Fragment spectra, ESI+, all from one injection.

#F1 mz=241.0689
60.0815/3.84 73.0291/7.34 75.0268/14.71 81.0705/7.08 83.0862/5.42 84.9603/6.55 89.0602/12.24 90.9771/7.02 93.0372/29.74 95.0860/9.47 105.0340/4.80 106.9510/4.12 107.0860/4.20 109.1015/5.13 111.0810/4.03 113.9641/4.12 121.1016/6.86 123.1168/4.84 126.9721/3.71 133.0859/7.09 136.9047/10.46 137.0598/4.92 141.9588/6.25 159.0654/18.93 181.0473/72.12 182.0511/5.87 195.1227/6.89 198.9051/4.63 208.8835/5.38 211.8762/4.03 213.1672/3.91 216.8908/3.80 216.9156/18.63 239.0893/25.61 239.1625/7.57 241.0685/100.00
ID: Likely formula C9H14O6 ([M+Na]+, ion C9H14NaO6+). Confidence 0.97. Eluted at 4 s.
Peak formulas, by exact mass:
- 241.0685 precursor
- 181.0473 C7H10NaO4+ loss of C2H4O2
- 159.0654 C7H11O4+ loss of C2H3NaO2
- 137.0598 C8H9O2+ loss of CH5NaO4
- 133.0859 C6H13O3+ loss of C3HNaO3
- 111.0810 C7H11O+ loss of C2H3NaO5
- 105.0340 C7H5O+ loss of C2H9NaO5
- 95.0860 C7H11+ loss of C2H3NaO6
- 89.0602 C4H9O2+ loss of C5H5NaO4
- 83.0862 C6H11+ loss of C3H3NaO6
- 81.0705 C6H9+ loss of C3H5NaO6
- 73.0291 C3H5O2+ loss of C6H9NaO4
Possible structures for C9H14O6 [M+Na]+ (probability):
- triacetin, CC(=O)OCC(COC(C)=O)OC(C)=O: 16%
- other: 84%

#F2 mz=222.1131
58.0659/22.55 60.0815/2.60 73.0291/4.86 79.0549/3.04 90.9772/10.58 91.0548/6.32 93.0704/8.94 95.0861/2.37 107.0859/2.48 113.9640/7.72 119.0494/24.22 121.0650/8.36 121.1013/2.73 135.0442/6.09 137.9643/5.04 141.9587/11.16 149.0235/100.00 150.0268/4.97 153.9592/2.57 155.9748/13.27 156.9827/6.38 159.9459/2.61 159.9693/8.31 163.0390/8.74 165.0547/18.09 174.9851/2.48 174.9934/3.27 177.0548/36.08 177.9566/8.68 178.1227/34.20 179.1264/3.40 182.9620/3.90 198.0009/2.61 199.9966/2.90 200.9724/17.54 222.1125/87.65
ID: Ion formula C12H16NO3+; adduct and structure open. Confidence 1.00. Eluted at 17 s.
Peak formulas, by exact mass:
- 222.1125 precursor
- 178.1227 C11H16NO+ loss of CO2
- 177.0548 C10H9O3+ loss of C2H7N
- 165.0547 C9H9O3+ loss of C3H7N
- 163.0390 C9H7O3+ loss of C3H9N
- 149.0235 C8H5O3+ loss of C4H11N
- 135.0442 C8H7O2+ loss of C4H9NO
- 121.0650 C8H9O+ loss of C4H7NO2
- 119.0494 C8H7O+ loss of C4H9NO2
- 93.0704 C7H9+ loss of C5H7NO3
- 91.0548 C7H7+ loss of C5H9NO3
- 73.0291 C3H5O2+ loss of C9H11NO
- 58.0659 C3H8N+ loss of C9H8O3
Possible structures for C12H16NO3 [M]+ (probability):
- C[N+](C)(C)CC(=O)c1ccc(C(=O)O)cc1 (in silico): 10%
- [2-(1,3-benzodioxol-5-yl)-2-oxoethyl]-trimethylazanium, C[N+](C)(C)CC(=O)c1ccc2c(c1)OCO2: 3%
- other: 87%

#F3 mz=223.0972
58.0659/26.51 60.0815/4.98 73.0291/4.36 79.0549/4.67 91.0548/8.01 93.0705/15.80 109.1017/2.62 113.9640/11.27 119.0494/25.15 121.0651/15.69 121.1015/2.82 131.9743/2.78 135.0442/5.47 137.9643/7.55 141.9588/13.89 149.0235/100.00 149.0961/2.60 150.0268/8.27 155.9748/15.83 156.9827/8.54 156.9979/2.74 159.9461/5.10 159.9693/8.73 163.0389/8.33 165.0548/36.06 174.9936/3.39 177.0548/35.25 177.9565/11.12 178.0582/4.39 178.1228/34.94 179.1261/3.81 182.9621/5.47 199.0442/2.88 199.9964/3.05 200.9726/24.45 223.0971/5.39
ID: Likely formula C12H14O4 ([M+H]+, ion C12H15O4+). Confidence 0.96. Eluted at 19 s.
Peak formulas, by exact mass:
- 223.0971 precursor
- 177.0548 C10H9O3+ loss of C2H6O
- 165.0548 C9H9O3+ loss of C3H6O
- 163.0389 C9H7O3+ loss of C3H8O
- 149.0235 C8H5O3+ loss of C4H10O
- 135.0442 C8H7O2+ loss of C4H8O2
- 121.0651 C8H9O+ loss of C4H6O3
- 119.0494 C8H7O+ loss of C4H8O3
- 93.0705 C7H9+ loss of C5H6O4
- 91.0548 C7H7+ loss of C5H8O4
- 79.0549 C6H7+ loss of C6H8O4
- 73.0291 C3H5O2+ loss of C9H10O2

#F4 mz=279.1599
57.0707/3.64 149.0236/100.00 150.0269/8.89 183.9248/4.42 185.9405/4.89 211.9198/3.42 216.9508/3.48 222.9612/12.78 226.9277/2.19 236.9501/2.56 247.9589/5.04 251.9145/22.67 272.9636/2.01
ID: Likely formula C16H22O4 ([M+H]+, ion C16H23O4+). Class: Benzene and substituted derivatives. Confidence 0.94. Eluted at 47 s.
Peak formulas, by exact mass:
- 149.0236 C8H5O3+ loss of C8H18O
Possible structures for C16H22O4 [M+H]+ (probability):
- Dibutyl phthalate, CCCCOC(=O)c1ccccc1C(=O)OCCCC: 24%
- Butyl isobutyl phthalate, CCCCOC(=O)c1ccccc1C(=O)OCC(C)C: 18%
- Octyl hydrogen phthalate, CCCCCCCCOC(=O)c1ccccc1C(=O)O: 5%
- Diisobutyl phthalate, CC(C)COC(=O)c1ccccc1C(=O)OCC(C)C: 4%
- other: 49%

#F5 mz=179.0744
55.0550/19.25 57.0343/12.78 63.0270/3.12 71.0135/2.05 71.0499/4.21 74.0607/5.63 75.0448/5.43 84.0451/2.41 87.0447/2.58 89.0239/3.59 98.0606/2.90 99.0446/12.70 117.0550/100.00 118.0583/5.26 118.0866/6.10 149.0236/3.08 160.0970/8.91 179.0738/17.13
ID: Level 2: C7H14O3S | [M+H]+ | OC(CC[S+](C)C)CC(=O)[O-]. (Organic acids and derivatives > Hydroxy acids and derivatives). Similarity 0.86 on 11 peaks. Eluted at 56 s.
Peak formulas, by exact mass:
- 179.0738 precursor
- 117.0550 C5H9O3+ loss of C2H6S
- 99.0446 C5H7O2+ loss of C2H8OS
- 89.0239 C3H5O3+ loss of C4H10S
- 87.0447 C4H7O2+ loss of C3H8OS
- 75.0448 C3H7O2+ loss of C4H8OS
- 71.0499 C4H7O+ loss of C3H8O2S
- 71.0135 C3H3O2+ loss of C4H12OS
- 63.0270 C2H7S+ loss of C5H8O3
- 57.0343 C3H5O+ loss of C4H10O2S
- 55.0550 C4H7+ loss of C3H8O3S

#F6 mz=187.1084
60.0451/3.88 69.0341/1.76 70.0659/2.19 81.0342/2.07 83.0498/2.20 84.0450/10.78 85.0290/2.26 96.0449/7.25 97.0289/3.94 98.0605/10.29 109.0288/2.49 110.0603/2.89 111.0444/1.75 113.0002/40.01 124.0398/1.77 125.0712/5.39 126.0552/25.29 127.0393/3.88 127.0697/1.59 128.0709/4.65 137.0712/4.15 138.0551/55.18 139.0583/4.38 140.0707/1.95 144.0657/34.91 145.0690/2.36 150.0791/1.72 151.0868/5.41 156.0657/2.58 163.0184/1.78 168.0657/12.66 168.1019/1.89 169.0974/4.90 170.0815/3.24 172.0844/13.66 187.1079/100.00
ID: Ion formula C8H15N2O3+; adduct and structure open. Confidence 0.98. Eluted at 58 s.
Peak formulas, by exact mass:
- 187.1079 precursor
- 170.0815 C8H12NO3+ loss of NH3
- 169.0974 C8H13N2O2+ loss of H2O
- 156.0657 C7H10NO3+ loss of CH5N
- 151.0868 C8H11N2O+ loss of 2 H2O
- 144.0657 C6H10NO3+ loss of C2H5N
- 138.0551 C7H8NO2+ loss of CH7NO
- 137.0712 C7H9N2O+ loss of CH6O2
- 128.0709 C6H10NO2+ loss of C2H5NO
- 127.0393 C6H7O3+ loss of C2H8N2
- 126.0552 C6H8NO2+ loss of C2H7NO
- 125.0712 C6H9N2O+ loss of C2H6O2
- 110.0603 C6H8NO+ loss of C2H7NO2
- 109.0288 C6H5O2+ loss of C2H10N2O
- 98.0605 C5H8NO+ loss of C3H7NO2
- 97.0289 C5H5O2+ loss of C3H10N2O
- 96.0449 C5H6NO+ loss of C3H9NO2
- 85.0290 C4H5O2+ loss of C4H10N2O
- 84.0450 C4H6NO+ loss of C4H9NO2
- 60.0451 C2H6NO+ loss of C6H9NO2

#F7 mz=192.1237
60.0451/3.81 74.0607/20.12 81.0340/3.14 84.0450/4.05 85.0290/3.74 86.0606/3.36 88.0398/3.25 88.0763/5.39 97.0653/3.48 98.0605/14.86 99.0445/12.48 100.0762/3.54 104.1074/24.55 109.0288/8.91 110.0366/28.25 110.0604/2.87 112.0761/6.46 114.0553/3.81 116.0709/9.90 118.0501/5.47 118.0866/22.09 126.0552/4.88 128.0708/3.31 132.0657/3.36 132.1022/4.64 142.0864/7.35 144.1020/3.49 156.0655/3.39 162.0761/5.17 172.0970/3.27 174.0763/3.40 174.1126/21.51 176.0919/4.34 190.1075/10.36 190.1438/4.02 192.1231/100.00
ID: Ion formula C8H18NO4+; adduct and structure open. Confidence 0.99. Eluted at 58 s.
Peak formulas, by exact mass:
- 192.1231 precursor
- 176.0919 C7H14NO4+ loss of CH4
- 174.1126 C8H16NO3+ loss of H2O
- 162.0761 C6H12NO4+ loss of C2H6
- 144.1020 C7H14NO2+ loss of CH4O2
- 142.0864 C7H12NO2+ loss of CH6O2
- 132.1022 C6H14NO2+ loss of C2H4O2
- 132.0657 C5H10NO3+ loss of C3H8O
- 128.0708 C6H10NO2+ loss of C2H8O2
- 126.0552 C6H8NO2+ loss of C2H10O2
- 118.0866 C5H12NO2+ loss of C3H6O2
- 118.0501 C4H8NO3+ loss of C4H10O
- 116.0709 C5H10NO2+ loss of C3H8O2
- 114.0553 C5H8NO2+ loss of C3H10O2
- 112.0761 C6H10NO+ loss of C2H8O3
- 110.0604 C6H8NO+ loss of C2H10O3
- 110.0366 C6H6O2+•
- 104.1074 C5H14NO+ loss of C3H4O3
- 100.0762 C5H10NO+ loss of C3H8O3
- 99.0445 C5H7O2+ loss of C3H11NO2
- 98.0605 C5H8NO+ loss of C3H10O3
- 97.0653 C6H9O+ loss of C2H9NO3
- 88.0763 C4H10NO+ loss of C4H8O3
- 88.0398 C3H6NO2+ loss of C5H12O2
- 86.0606 C4H8NO+ loss of C4H10O3
- 85.0290 C4H5O2+ loss of C4H13NO2
- 84.0450 C4H6NO+ loss of C4H12O3
- 81.0340 C5H5O+ loss of C3H13NO3
- 74.0607 C3H8NO+ loss of C5H10O3
- 60.0451 C2H6NO+ loss of C6H12O3

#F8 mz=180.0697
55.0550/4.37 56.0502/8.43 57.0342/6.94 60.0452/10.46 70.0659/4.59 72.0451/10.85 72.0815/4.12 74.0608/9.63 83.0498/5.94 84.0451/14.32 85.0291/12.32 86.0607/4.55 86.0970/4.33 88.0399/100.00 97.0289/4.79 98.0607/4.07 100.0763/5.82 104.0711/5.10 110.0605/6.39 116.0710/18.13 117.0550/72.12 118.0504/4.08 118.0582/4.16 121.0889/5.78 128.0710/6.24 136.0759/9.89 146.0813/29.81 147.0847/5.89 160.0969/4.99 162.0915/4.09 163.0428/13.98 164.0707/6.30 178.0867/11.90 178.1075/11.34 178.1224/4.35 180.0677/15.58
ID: Ion formula C6H14NO3S+; adduct and structure open. Confidence 1.00. Eluted at 59 s.
Peak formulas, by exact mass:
- 180.0677 precursor
- 163.0428 C6H11O3S+ loss of NH3
- 146.0813 C6H12NO3+ loss of H2S
- 128.0710 C6H10NO2+ loss of H4OS
- 118.0504 C4H8NO3+ loss of C2H6S
- 117.0550 C5H9O3+ loss of CH5NS
- 116.0710 C5H10NO2+ loss of CH4OS
- 110.0605 C6H8NO+ loss of H6O2S
- 104.0711 C4H10NO2+ loss of C2H4OS
- 100.0763 C5H10NO+ loss of CH4O2S
- 98.0607 C5H8NO+ loss of CH6O2S
- 97.0289 C5H5O2+ loss of CH9NOS
- 88.0399 C3H6NO2+ loss of C3H8OS
- 86.0970 C5H12N+ loss of CH2O3S
- 86.0607 C4H8NO+ loss of C2H6O2S
- 85.0291 C4H5O2+ loss of C2H9NOS
- 84.0451 C4H6NO+ loss of C2H8O2S
- 83.0498 C5H7O+ loss of CH7NO2S
- 74.0608 C3H8NO+ loss of C3H6O2S
- 72.0815 C4H10N+ loss of C2H4O3S
- 72.0451 C3H6NO+ loss of C3H8O2S
- 70.0659 C4H8N+ loss of C2H6O3S
- 60.0452 C2H6NO+ loss of C4H8O2S
- 57.0342 C3H5O+ loss of C3H9NO2S
- 56.0502 C3H6N+ loss of C3H8O3S
- 55.0550 C4H7+ loss of C2H7NO3S

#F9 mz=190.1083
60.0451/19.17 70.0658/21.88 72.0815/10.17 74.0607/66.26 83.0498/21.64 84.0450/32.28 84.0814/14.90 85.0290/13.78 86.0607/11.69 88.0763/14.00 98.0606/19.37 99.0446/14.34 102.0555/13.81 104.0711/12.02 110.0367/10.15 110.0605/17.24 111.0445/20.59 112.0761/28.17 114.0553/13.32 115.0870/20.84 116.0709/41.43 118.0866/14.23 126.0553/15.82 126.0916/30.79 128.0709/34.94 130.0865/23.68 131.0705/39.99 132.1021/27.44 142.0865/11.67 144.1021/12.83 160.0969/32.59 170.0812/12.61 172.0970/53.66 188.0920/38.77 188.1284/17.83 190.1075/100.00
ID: Ion formula C8H16NO4+; adduct and structure open. Confidence 1.00. Eluted at 59 s.
Peak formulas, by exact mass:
- 190.1075 precursor
- 172.0970 C8H14NO3+ loss of H2O
- 160.0969 C7H14NO3+ loss of CH2O
- 144.1021 C7H14NO2+ loss of CH2O2
- 142.0865 C7H12NO2+ loss of CH4O2
- 132.1021 C6H14NO2+ loss of C2H2O2
- 131.0705 C6H11O3+ loss of C2H5NO
- 130.0865 C6H12NO2+ loss of C2H4O2
- 128.0709 C6H10NO2+ loss of C2H6O2
- 126.0916 C7H12NO+ loss of CH2O2 + H2O
- 126.0553 C6H8NO2+ loss of C2H8O2
- 118.0866 C5H12NO2+ loss of C3H4O2
- 116.0709 C5H10NO2+ loss of C3H6O2
- 114.0553 C5H8NO2+ loss of C3H8O2
- 112.0761 C6H10NO+ loss of C2H6O3
- 111.0445 C6H7O2+ loss of C2H9NO2
- 110.0605 C6H8NO+ loss of C2H8O3
- 110.0367 C6H6O2+•
- 104.0711 C4H10NO2+ loss of C4H6O2
- 102.0555 C4H8NO2+ loss of C4H8O2
- 99.0446 C5H7O2+ loss of C3H9NO2
- 98.0606 C5H8NO+ loss of C3H8O3
- 88.0763 C4H10NO+ loss of C4H6O3
- 86.0607 C4H8NO+ loss of C4H8O3
- 85.0290 C4H5O2+ loss of C4H11NO2
- 84.0814 C5H10N+ loss of C3H6O4
- 84.0450 C4H6NO+ loss of C4H10O3
- 83.0498 C5H7O+ loss of C3H9NO3
- 74.0607 C3H8NO+ loss of C5H8O3
- 72.0815 C4H10N+ loss of C4H6O4
- 70.0658 C4H8N+ loss of C4H8O4
- 60.0451 C2H6NO+ loss of C6H10O3

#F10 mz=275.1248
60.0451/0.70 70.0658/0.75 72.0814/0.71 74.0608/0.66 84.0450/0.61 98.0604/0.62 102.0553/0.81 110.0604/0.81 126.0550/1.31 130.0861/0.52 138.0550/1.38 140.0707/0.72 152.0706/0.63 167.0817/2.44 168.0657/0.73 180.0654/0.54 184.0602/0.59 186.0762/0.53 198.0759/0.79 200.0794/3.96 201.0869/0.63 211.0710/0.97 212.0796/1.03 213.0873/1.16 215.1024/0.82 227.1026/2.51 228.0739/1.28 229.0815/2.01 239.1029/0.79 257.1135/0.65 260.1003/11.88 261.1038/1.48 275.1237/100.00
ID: Likely formula C11H18N2O6 ([M+H]+, ion C11H19N2O6+). Confidence 0.96. Eluted at 59 s.
Peak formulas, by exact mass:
- 275.1237 precursor
- 260.1003 C10H16N2O6+•
- 257.1135 C11H17N2O5+ loss of H2O
- 239.1029 C11H15N2O4+ loss of 2 H2O
- 229.0815 C9H13N2O5+ loss of C2H6O
- 228.0739 C9H12N2O5+•
- 227.1026 C10H15N2O4+ loss of CH4O2
- 215.1024 C9H15N2O4+ loss of C2H4O2
- 213.0873 C9H13N2O4+ loss of C2H6O2
- 211.0710 C9H11N2O4+ loss of C2H8O2
- 201.0869 C8H13N2O4+ loss of C3H6O2
- 200.0794 C8H12N2O4+•
- 198.0759 C9H12NO4+ loss of C2H7NO2
- 186.0762 C8H12NO4+ loss of C3H7NO2
- 184.0602 C8H10NO4+ loss of C3H9NO2
- 180.0654 C9H10NO3+ loss of C2H9NO3
- 168.0657 C8H10NO3+ loss of C3H9NO3
- 167.0817 C8H11N2O2+ loss of C3H8O4
- 152.0706 C8H10NO2+ loss of C3H9NO4
- 140.0707 C7H10NO2+ loss of C4H9NO4
- 138.0550 C7H8NO2+ loss of C4H11NO4
- 130.0861 C6H12NO2+ loss of C5H7NO4
- 126.0550 C6H8NO2+ loss of C5H11NO4
- 110.0604 C6H8NO+ loss of C5H11NO5
- 102.0553 C4H8NO2+ loss of C7H11NO4
- 98.0604 C5H8NO+ loss of C6H11NO5
- 84.0450 C4H6NO+ loss of C7H13NO5
- 74.0608 C3H8NO+
- 72.0814 C4H10N+
- 70.0658 C4H8N+
- 60.0451 C2H6NO+

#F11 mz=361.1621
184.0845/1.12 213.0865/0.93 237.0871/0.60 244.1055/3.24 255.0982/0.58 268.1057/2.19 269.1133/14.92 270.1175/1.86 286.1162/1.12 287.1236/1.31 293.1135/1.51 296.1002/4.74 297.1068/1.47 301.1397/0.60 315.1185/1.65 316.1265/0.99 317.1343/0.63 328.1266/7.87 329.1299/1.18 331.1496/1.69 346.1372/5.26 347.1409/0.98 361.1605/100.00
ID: Likely formula C15H24N2O8 ([M+H]+, ion C15H25N2O8+). Class: Carboxylic acids and derivatives. Confidence 0.97. Eluted at 60 s.
Peak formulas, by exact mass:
- 361.1605 precursor
- 346.1372 C14H22N2O8+•
- 331.1496 C14H23N2O7+ loss of CH2O
- 328.1266 C14H20N2O7+•
- 317.1343 C13H21N2O7+ loss of C2H4O
- 315.1185 C13H19N2O7+ loss of C2H6O
- 301.1397 C13H21N2O6+ loss of C2H4O2
- 296.1002 C13H16N2O6+•
- 293.1135 C14H17N2O5+ loss of CH8O3
- 287.1236 C12H19N2O6+ loss of C3H6O2
- 269.1133 C12H17N2O5+ loss of C3H8O3
- 268.1057 C12H16N2O5+•
- 244.1055 C10H16N2O5+•
- 213.0865 C9H13N2O4+ loss of C6H12O4

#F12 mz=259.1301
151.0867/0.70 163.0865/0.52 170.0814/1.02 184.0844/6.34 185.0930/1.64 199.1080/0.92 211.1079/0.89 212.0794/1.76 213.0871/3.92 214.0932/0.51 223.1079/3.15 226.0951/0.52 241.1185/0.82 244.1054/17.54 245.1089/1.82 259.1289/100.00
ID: Likely formula C11H18N2O5 ([M+H]+, ion C11H19N2O5+). Confidence 1.00. Eluted at 60 s.
Peak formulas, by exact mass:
- 259.1289 precursor
- 244.1054 C10H16N2O5+•
- 241.1185 C11H17N2O4+ loss of H2O
- 223.1079 C11H15N2O3+ loss of 2 H2O
- 213.0871 C9H13N2O4+ loss of C2H6O
- 212.0794 C9H12N2O4+•
- 211.1079 C10H15N2O3+ loss of CH4O2
- 199.1080 C9H15N2O3+ loss of C2H4O2
- 185.0930 C8H13N2O3+ loss of C3H6O2
- 184.0844 C8H12N2O3+•
- 170.0814 C8H12NO3+ loss of C3H7NO2
Possible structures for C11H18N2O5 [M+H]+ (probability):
- aplysiapalythine C, CN=C1CC(O)(CO)CC(NCC(=O)O)=C1OC: 29%
- COC1=C(NC=C(O)CO)CC(O)(CO)CC1=N (in silico): 6%
- other: 65%

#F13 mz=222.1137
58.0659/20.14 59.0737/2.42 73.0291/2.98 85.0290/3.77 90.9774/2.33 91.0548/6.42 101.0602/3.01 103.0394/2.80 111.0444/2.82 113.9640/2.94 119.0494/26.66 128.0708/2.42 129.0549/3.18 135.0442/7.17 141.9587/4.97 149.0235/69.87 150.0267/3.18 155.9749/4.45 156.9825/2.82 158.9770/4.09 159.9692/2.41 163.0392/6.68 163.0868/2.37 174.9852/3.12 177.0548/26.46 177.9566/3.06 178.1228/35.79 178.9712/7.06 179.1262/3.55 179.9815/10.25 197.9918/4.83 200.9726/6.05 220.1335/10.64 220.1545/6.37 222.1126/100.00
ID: Ion formula C12H16NO3+; adduct and structure open. Confidence 1.00. Eluted at 72 s.
Peak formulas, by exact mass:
- 222.1126 precursor
- 178.1228 C11H16NO+ loss of CO2
- 177.0548 C10H9O3+ loss of C2H7N
- 163.0392 C9H7O3+ loss of C3H9N
- 149.0235 C8H5O3+ loss of C4H11N
- 135.0442 C8H7O2+ loss of C4H9NO
- 129.0549 C6H9O3+ loss of C6H7N
- 119.0494 C8H7O+ loss of C4H9NO2
- 111.0444 C6H7O2+ loss of C6H9NO
- 103.0394 C4H7O3+ loss of C8H9N
- 101.0602 C5H9O2+ loss of C7H7NO
- 91.0548 C7H7+ loss of C5H9NO3
- 85.0290 C4H5O2+ loss of C8H11NO
- 73.0291 C3H5O2+ loss of C9H11NO
- 58.0659 C3H8N+ loss of C9H8O3
Possible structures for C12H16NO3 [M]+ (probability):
- C[N+](C)(C)CC(=O)c1ccc(C(=O)O)cc1 (in silico): 10%
- [2-(1,3-benzodioxol-5-yl)-2-oxoethyl]-trimethylazanium, C[N+](C)(C)CC(=O)c1ccc2c(c1)OCO2: 3%
- other: 87%

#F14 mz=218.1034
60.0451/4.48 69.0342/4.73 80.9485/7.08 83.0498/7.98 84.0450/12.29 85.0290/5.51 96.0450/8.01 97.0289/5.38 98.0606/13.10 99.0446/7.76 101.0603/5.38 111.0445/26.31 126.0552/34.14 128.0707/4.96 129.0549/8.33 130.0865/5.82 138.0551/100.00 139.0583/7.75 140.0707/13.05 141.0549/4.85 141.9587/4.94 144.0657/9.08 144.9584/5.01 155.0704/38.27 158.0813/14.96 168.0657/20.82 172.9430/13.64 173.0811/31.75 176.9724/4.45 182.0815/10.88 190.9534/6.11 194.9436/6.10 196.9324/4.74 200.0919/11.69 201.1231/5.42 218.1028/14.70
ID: Ion formula C9H16NO5+; adduct and structure open. Confidence 1.00. Eluted at 75 s.
Peak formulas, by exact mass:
- 218.1028 precursor
- 200.0919 C9H14NO4+ loss of H2O
- 182.0815 C9H12NO3+ loss of 2 H2O
- 173.0811 C8H13O4+ loss of CH3NO
- 168.0657 C8H10NO3+ loss of CH6O2
- 158.0813 C7H12NO3+ loss of C2H4O2
- 155.0704 C8H11O3+ loss of CH5NO2
- 144.0657 C6H10NO3+ loss of C3H6O2
- 141.0549 C7H9O3+ loss of C2H7NO2
- 140.0707 C7H10NO2+ loss of C2H6O3
- 138.0551 C7H8NO2+ loss of C2H8O3
- 130.0865 C6H12NO2+ loss of C3H4O3
- 129.0549 C6H9O3+ loss of C3H7NO2
- 128.0707 C6H10NO2+ loss of C3H6O3
- 126.0552 C6H8NO2+ loss of C3H8O3
- 111.0445 C6H7O2+ loss of C3H9NO3
- 101.0603 C5H9O2+ loss of C4H7NO3
- 99.0446 C5H7O2+ loss of C4H9NO3
- 98.0606 C5H8NO+ loss of C4H8O4
- 97.0289 C5H5O2+ loss of C4H11NO3
- 96.0450 C5H6NO+ loss of C4H10O4
- 85.0290 C4H5O2+ loss of C5H11NO3
- 84.0450 C4H6NO+ loss of C5H10O4
- 83.0498 C5H7O+ loss of C4H9NO4
- 69.0342 C4H5O+ loss of C5H11NO4
- 60.0451 C2H6NO+ loss of C7H10O4

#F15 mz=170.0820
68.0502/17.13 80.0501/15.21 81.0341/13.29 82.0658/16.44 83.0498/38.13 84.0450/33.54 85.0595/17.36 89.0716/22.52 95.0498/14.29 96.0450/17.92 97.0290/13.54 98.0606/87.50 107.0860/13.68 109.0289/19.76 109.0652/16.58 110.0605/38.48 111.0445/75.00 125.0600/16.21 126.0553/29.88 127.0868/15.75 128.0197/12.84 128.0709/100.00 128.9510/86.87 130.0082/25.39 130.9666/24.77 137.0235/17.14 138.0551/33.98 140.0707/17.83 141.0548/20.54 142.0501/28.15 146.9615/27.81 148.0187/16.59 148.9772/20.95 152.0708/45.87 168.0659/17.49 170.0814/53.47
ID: Ion formula C8H12NO3+; adduct and structure open. Confidence 0.99. Eluted at 75 s.
Peak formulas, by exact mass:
- 170.0814 precursor
- 152.0708 C8H10NO2+ loss of H2O
- 142.0501 C6H8NO3+ loss of C2H4
- 141.0548 C7H9O3+ loss of CH3N
- 140.0707 C7H10NO2+ loss of CH2O
- 138.0551 C7H8NO2+ loss of CH4O
- 128.0709 C6H10NO2+ loss of C2H2O
- 126.0553 C6H8NO2+ loss of C2H4O
- 125.0600 C7H9O2+ loss of CH3NO
- 111.0445 C6H7O2+ loss of C2H5NO
- 110.0605 C6H8NO+ loss of C2H4O2
- 109.0652 C7H9O+ loss of CH3NO2
- 109.0289 C6H5O2+ loss of C2H7NO
- 98.0606 C5H8NO+ loss of C3H4O2
- 97.0290 C5H5O2+ loss of C3H7NO
- 96.0450 C5H6NO+ loss of C3H6O2
- 95.0498 C6H7O+ loss of C2H5NO2
- 84.0450 C4H6NO+ loss of C4H6O2
- 83.0498 C5H7O+ loss of C3H5NO2
- 82.0658 C5H8N+ loss of C3H4O3
- 81.0341 C5H5O+ loss of C3H7NO2
- 80.0501 C5H6N+ loss of C3H6O3
- 68.0502 C4H6N+ loss of C4H6O3

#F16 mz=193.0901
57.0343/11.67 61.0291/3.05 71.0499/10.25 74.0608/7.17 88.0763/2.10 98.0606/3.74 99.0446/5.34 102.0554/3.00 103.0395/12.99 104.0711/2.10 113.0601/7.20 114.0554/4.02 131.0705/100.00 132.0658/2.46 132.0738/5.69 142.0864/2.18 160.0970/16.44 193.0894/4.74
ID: Likely formula C8H17O3S ([M]+, ion C8H17O3S+). Confidence 0.92. Eluted at 76 s.
Peak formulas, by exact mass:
- 193.0894 precursor
- 131.0705 C6H11O3+ loss of C2H6S
- 113.0601 C6H9O2+ loss of C2H8OS
- 103.0395 C4H7O3+ loss of C4H10S
- 99.0446 C5H7O2+ loss of C3H10OS
- 71.0499 C4H7O+ loss of C4H10O2S
- 57.0343 C3H5O+ loss of C5H12O2S

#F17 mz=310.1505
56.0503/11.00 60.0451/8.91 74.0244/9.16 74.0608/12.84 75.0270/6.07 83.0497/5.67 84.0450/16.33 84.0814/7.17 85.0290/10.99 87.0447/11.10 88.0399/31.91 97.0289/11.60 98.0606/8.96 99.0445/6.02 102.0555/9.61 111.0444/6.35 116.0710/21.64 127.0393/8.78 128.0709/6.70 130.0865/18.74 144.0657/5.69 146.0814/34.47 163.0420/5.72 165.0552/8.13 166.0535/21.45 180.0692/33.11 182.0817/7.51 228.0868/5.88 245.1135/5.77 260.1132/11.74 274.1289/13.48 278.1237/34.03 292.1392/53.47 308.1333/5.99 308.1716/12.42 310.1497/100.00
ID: Tentative composition C12H24NO8+. Confidence 0.85. Eluted at 77 s.
Peak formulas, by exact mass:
- 310.1497 precursor
- 292.1392 C12H22NO7+ loss of H2O
- 278.1237 C11H20NO7+ loss of CH4O
- 274.1289 C12H20NO6+ loss of 2 H2O
- 260.1132 C11H18NO6+ loss of CH6O2
- 228.0868 C10H14NO5+ loss of C2H10O3
- 182.0817 C9H12NO3+ loss of C3H12O5
- 165.0552 C9H9O3+ loss of C3H15NO5
- 146.0814 C6H12NO3+ loss of C6H12O5
- 144.0657 C6H10NO3+ loss of C6H14O5
- 130.0865 C6H12NO2+ loss of C6H12O6
- 128.0709 C6H10NO2+ loss of C6H14O6
- 127.0393 C6H7O3+ loss of C6H17NO5
- 116.0710 C5H10NO2+ loss of C7H14O6
- 111.0444 C6H7O2+ loss of C6H17NO6
- 102.0555 C4H8NO2+
- 99.0445 C5H7O2+
- 98.0606 C5H8NO+
- 97.0289 C5H5O2+
- 88.0399 C3H6NO2+
- 87.0447 C4H7O2+
- 85.0290 C4H5O2+
- 84.0814 C5H10N+
- 84.0450 C4H6NO+
- 83.0497 C5H7O+
- 74.0608 C3H8NO+
- 74.0244 C2H4NO2+
- 60.0451 C2H6NO+
- 56.0503 C3H6N+
Possible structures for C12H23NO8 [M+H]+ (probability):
- CC1OC(OC2CNC(CO)C(O)C2O)C(O)C(O)C1O: 6%
- CC1OC(OCC2NCC(O)C(O)C2O)C(O)C(O)C1O: 5%
- other: 89%

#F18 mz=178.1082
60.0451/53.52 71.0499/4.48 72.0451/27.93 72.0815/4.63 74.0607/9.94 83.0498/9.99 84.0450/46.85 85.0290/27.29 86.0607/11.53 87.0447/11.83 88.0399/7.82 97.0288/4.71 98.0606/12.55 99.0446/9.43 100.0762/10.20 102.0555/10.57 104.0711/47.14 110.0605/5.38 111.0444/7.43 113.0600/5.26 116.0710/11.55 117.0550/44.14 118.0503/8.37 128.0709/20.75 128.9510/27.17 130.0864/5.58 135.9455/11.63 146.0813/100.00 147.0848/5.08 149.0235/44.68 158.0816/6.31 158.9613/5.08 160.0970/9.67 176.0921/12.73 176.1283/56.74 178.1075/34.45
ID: Likely formula C7H15NO4 ([M+H]+, ion C7H16NO4+). Class: Organooxygen compounds. Confidence 0.96. Eluted at 77 s.
Peak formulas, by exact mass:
- 178.1075 precursor
- 160.0970 C7H14NO3+ loss of H2O
- 146.0813 C6H12NO3+ loss of CH4O
- 130.0864 C6H12NO2+ loss of CH4O2
- 128.0709 C6H10NO2+ loss of CH6O2
- 118.0503 C4H8NO3+ loss of C3H8O
- 117.0550 C5H9O3+ loss of C2H7NO
- 116.0710 C5H10NO2+ loss of C2H6O2
- 113.0600 C6H9O2+ loss of CH7NO2
- 111.0444 C6H7O2+ loss of CH9NO2
- 110.0605 C6H8NO+ loss of CH8O3
- 104.0711 C4H10NO2+ loss of C3H6O2
- 102.0555 C4H8NO2+ loss of C3H8O2
- 100.0762 C5H10NO+ loss of C2H6O3
- 99.0446 C5H7O2+ loss of C2H9NO2
- 98.0606 C5H8NO+ loss of C2H8O3
- 97.0288 C5H5O2+ loss of C2H11NO2
- 88.0399 C3H6NO2+ loss of C4H10O2
- 87.0447 C4H7O2+ loss of C3H9NO2
- 86.0607 C4H8NO+ loss of C3H8O3
- 85.0290 C4H5O2+ loss of C3H11NO2
- 84.0450 C4H6NO+ loss of C3H10O3
- 83.0498 C5H7O+ loss of C2H9NO3
- 74.0607 C3H8NO+ loss of C4H8O3
- 72.0815 C4H10N+ loss of C3H6O4
- 72.0451 C3H6NO+ loss of C4H10O3
- 71.0499 C4H7O+ loss of C3H9NO3
- 60.0451 C2H6NO+ loss of C5H10O3

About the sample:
Listed for the study as a whole: Synechococcus, environmental samples
MS platform: Q Exactive HF-X
Preparation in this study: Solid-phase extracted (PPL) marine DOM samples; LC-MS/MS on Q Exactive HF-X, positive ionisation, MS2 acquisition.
Method: positive mode, MS2, Q Exactive HF-X
Title: DOM Interlab-LCMS 2021 - lab 18
